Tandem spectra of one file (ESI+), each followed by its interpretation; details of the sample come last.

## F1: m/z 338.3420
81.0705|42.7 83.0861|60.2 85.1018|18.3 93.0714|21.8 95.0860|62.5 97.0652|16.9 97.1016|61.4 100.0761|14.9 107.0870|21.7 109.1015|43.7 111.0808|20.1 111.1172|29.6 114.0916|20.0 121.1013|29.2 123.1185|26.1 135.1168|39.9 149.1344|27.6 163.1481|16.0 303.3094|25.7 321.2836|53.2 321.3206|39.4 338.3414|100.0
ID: Likely formula C22H43NO ([M+H]+, ion C22H44NO+). Elutes at 5.7 min.
Chance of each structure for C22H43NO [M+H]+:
- N-Cyclohexanecarbonylpentadecylamine, NCCCCCCCCCCCCCCCC(=O)C1CCCCC1, p=0.09
- something else, p=0.91
Annotated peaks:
- 81.0705: C6H9+
- 83.0861: C6H11+
- 85.1018: C6H13+
- 95.0860: C7H11+
- 97.0652: C6H9O+
- 97.1016: C7H13+
- 100.0761: C5H10NO+
- 109.1015: C8H13+
- 111.0808: C7H11O+
- 111.1172: C8H15+
- 114.0916: C6H12NO+
- 121.1013: C9H13+
- 135.1168: C10H15+
- 163.1481: C12H19+
- 338.3414: precursor

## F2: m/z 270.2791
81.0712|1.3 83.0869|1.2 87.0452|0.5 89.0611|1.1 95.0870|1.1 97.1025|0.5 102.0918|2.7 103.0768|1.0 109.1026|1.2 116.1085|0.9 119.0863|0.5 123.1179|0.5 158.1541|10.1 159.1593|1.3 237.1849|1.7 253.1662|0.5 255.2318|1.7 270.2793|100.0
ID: Likely formula C17H35NO ([M+H]+, ion C17H36NO+). Elutes at 5.7 min.
Chance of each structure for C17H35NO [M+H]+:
- N-octylnonanamide, CCCCCCCCNC(=O)CCCCCCCC, p=0.35
- N-dodecylpentanamide, CCCCCCCCCCCCNC(=O)CCCC, p=0.09
- 7-methyl-N-octyloctanamide, CCCCCCCCNC(=O)CCCCCC(C)C, p=0.03
- something else, p=0.53
Annotated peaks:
- 81.0712: C6H9+
- 83.0869: C6H11+
- 97.1025: C7H13+
- 102.0918: C5H12NO+
- 109.1026: C8H13+
- 116.1085: C6H14NO+
- 123.1179: C9H15+
- 158.1541: C9H20NO+
- 270.2793: precursor

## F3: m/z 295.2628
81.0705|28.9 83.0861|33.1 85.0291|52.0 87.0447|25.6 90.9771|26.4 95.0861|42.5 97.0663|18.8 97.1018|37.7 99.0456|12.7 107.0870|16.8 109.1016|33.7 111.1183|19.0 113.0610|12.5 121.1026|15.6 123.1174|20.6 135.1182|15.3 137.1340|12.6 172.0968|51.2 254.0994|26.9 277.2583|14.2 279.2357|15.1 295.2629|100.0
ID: Composition C19H35O2+; not identified further. Elutes at 5.8 min.
Annotated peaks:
- 81.0705: C6H9+
- 83.0861: C6H11+
- 85.0291: C4H5O2+
- 87.0447: C4H7O2+
- 95.0861: C7H11+
- 97.1018: C7H13+
- 107.0870: C8H11+
- 109.1016: C8H13+
- 111.1183: C8H15+
- 113.0610: C6H9O2+
- 121.1026: C9H13+
- 123.1174: C9H15+
- 135.1182: C10H15+
- 137.1340: C10H17+
- 295.2629: precursor

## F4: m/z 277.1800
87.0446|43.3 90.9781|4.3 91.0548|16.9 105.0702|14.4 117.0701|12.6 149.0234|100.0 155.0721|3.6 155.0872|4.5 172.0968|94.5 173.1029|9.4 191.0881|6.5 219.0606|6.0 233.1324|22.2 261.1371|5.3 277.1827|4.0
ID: Composition C17H25O3+; not identified further. Elutes at 5.8 min.
Chance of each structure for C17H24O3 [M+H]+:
- cyclandelate, CC1CC(OC(=O)C(O)c2ccccc2)CC(C)(C)C1, p=0.38
- something else, p=0.62
Annotated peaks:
- 87.0446: C4H7O2+
- 91.0548: C7H7+
- 105.0702: C8H9+
- 117.0701: C9H9+
- 149.0234: C8H5O3+
- 277.1827: precursor

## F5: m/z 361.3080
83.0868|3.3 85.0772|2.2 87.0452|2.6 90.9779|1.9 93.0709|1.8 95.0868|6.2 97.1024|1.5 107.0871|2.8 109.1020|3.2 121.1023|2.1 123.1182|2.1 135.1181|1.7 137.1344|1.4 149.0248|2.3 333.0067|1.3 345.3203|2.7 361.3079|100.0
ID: Composition C22H42NaO2+; not identified further. Another ion of the same compound would help confirm this. Elutes at 5.9 min.
Annotated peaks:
- 83.0868: C6H11+
- 87.0452: C4H7O2+
- 93.0709: C7H9+
- 95.0868: C7H11+
- 97.1024: C7H13+
- 109.1020: C8H13+
- 121.1023: C9H13+
- 123.1182: C9H15+
- 135.1181: C10H15+
- 361.3079: precursor

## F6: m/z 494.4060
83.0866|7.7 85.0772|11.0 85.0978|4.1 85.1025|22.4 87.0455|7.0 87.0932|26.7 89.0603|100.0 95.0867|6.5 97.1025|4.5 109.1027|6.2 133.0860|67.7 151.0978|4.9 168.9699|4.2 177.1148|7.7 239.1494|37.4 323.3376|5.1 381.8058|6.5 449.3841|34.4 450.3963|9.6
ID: Likely formula C26H52O7 ([M+NH4]+, ion C26H56NO7+). Elutes at 6.0 min.
Annotated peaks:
- 83.0866: C6H11+
- 85.1025: C6H13+
- 87.0455: C4H7O2+
- 95.0867: C7H11+
- 97.1025: C7H13+
- 109.1027: C8H13+
- 151.0978: C6H15O4+
- 239.1494: C10H23O6+
- 449.3841: C25H53O6+ (loss of CH3NO)

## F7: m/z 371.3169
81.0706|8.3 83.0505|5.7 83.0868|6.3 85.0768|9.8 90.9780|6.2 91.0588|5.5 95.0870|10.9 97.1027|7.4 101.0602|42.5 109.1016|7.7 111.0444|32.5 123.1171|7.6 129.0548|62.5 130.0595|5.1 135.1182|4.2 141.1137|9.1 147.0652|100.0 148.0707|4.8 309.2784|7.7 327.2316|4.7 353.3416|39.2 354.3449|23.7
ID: Composition C22H43O4+; not identified further. Elutes at 6.0 min.
Annotated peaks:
- 81.0706: C6H9+
- 83.0505: C5H7O+
- 83.0868: C6H11+
- 101.0602: C5H9O2+
- 109.1016: C8H13+
- 111.0444: C6H7O2+
- 123.1171: C9H15+
- 129.0548: C6H9O3+
- 135.1182: C10H15+
- 147.0652: C6H11O4+

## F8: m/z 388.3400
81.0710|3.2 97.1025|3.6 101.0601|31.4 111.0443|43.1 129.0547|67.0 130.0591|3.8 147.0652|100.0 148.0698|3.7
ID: Di(2-ethylhexyl) adipate, CCCCC(CC)COC(=O)CCCCC(=O)OCC(CC)CCCC; C22H42O4, [M+NH4]+. No standard was run. Likely class: Fatty Acyls. Elutes at 6.0 min.
Chance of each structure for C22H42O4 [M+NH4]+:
- Di(2-ethylhexyl) adipate, CCCCC(CC)COC(=O)CCCCC(=O)OCC(CC)CCCC, p=0.90
- something else, p=0.10
Annotated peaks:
- 101.0601: C5H9O2+
- 111.0443: C6H7O2+
- 129.0547: C6H9O3+
- 147.0652: C6H11O4+

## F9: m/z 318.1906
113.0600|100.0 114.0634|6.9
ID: Likely formula C15H24O6 ([M+NH4]+, ion C15H28NO6+). Elutes at 6.5 min.
Chance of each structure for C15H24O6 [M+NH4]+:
- 2-[2-(2-prop-2-enoyloxypropoxy)propoxy]propyl prop-2-enoate, C=CC(=O)OCC(C)OCC(C)OCC(C)OC(=O)C=C, p=0.15
- C=C(C)C(=O)OCCOCCCOCCOC(=O)C(=C)C, p=0.11
- 3-[3-(3-prop-2-enoyloxypropoxy)propoxy]propyl prop-2-enoate, C=CC(=O)OCCCOCCCOCCCOC(=O)C=C, p=0.05
- C=CC(=O)OC(C)COCC(C)OCC(C)OC(=O)C=C, p=0.04
- something else, p=0.65
Annotated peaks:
- 113.0600: C6H9O2+

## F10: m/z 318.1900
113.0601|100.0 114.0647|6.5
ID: Likely formula C15H24O6 ([M+NH4]+, ion C15H28NO6+). Elutes at 7.3 min.
Chance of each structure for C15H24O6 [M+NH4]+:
- 2-[2-(2-prop-2-enoyloxypropoxy)propoxy]propyl prop-2-enoate, C=CC(=O)OCC(C)OCC(C)OCC(C)OC(=O)C=C, p=0.15
- C=C(C)C(=O)OCCOCCCOCCOC(=O)C(=C)C, p=0.11
- 3-[3-(3-prop-2-enoyloxypropoxy)propoxy]propyl prop-2-enoate, C=CC(=O)OCCCOCCCOCCCOC(=O)C=C, p=0.05
- C=CC(=O)OC(C)COCC(C)OCC(C)OC(=O)C=C, p=0.04
- something else, p=0.65
Annotated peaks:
- 113.0601: C6H9O2+

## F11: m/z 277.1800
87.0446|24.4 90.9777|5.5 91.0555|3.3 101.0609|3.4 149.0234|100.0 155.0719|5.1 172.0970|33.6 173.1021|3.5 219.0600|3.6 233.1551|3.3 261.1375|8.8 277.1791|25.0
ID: Composition C17H25O3+; not identified further. Elutes at 7.3 min.
Chance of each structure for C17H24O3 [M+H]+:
- cyclandelate, CC1CC(OC(=O)C(O)c2ccccc2)CC(C)(C)C1, p=0.38
- something else, p=0.62
Annotated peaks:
- 87.0446: C4H7O2+
- 149.0234: C8H5O3+
- 155.0719: C8H11O3+
- 277.1791: precursor

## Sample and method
Acquired on: Q-Exactive
Study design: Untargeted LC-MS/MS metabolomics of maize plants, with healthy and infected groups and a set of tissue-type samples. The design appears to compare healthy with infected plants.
Method: Q-Exactive LC-MS/MS
Run type: blank
Data set: 3D-Maize I
